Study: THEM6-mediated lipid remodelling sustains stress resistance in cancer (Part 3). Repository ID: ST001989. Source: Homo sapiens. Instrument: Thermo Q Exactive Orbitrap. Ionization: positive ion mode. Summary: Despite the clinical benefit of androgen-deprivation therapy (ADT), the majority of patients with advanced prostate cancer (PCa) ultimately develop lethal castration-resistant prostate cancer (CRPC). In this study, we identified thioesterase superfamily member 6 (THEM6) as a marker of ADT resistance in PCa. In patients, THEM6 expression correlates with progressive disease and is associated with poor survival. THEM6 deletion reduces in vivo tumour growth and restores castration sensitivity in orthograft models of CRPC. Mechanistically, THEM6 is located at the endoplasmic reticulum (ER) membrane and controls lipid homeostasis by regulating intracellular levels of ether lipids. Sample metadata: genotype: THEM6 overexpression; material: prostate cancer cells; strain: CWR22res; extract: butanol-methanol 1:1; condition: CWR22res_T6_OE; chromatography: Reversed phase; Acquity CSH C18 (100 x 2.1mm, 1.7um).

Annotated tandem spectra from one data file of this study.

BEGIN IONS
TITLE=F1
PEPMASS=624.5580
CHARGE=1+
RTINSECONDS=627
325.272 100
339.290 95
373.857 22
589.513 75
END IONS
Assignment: The ion is C38H74NO5+. Class: Glycerolipids. (p = 1.00).
Annotated peaks: 325.272: C20H37O3+; 339.290: C24H37N+•

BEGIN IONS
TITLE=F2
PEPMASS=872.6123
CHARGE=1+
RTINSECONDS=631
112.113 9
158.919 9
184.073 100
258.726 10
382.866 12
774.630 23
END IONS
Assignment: Precursor ion composition C51H87NO8P+; no structure assigned.
Annotated peaks: 184.073: C5H15NO4P+

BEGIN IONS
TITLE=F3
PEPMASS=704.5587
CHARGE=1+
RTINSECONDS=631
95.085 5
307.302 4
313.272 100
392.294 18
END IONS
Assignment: The ion is C39H79NO7P+. Class: Glycerophospholipids. (p = 0.99).
Annotated peaks: 95.085: C7H11+; 313.272: C19H37O3+

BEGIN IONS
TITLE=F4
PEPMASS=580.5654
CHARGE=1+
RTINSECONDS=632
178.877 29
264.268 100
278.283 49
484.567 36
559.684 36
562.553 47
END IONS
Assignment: [M+H]+ of Cer 37:1;O2, C37H73NO3. (p = 0.90).
Annotated peaks: 264.268: C18H34N+; 278.283: C19H36N+; 562.553: C37H72NO2+ loss of H2O

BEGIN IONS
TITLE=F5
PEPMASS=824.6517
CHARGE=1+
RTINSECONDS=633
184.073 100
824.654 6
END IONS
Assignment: C48H91NO7P+; most likely C48H90NO7P as [M+H]+. No structure assigned. Class: Glycerophospholipids. (p = 0.95).
Annotated peaks: 184.073: C5H15NO4P+; 824.654: C48H91NO7P+ precursor

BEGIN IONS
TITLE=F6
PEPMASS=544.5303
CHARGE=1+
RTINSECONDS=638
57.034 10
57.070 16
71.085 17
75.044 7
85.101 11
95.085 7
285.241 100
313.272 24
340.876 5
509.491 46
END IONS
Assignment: The ion is C33H70NO4+. Class: Glycerolipids. (p = 1.00).
Annotated peaks: 57.034: C3H5O+; 57.070: C4H9+; 71.085: C5H11+; 75.044: C3H7O2+; 85.101: C6H13+; 95.085: C7H11+; 285.241: C17H33O3+; 509.491: C33H65O3+ loss of H2O + NH3

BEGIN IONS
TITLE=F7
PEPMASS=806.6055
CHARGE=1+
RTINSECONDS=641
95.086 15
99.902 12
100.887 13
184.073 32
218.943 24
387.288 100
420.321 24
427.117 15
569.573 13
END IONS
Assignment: The ion is C47H85NO7P+. Class: Glycerophospholipids. (p = 1.00).
Annotated peaks: 95.086: C7H11+; 184.073: C5H15NO4P+; 387.288: C25H39O3+; 420.321: C22H47NO4P+

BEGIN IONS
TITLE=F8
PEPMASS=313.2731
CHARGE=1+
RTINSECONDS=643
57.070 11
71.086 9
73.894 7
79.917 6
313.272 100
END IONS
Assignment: The ion is C19H37O3+. Possibly formed in the source. (p = 0.99).
Annotated peaks: 57.070: C4H9+; 71.086: C5H11+; 313.272: C19H37O3+ precursor
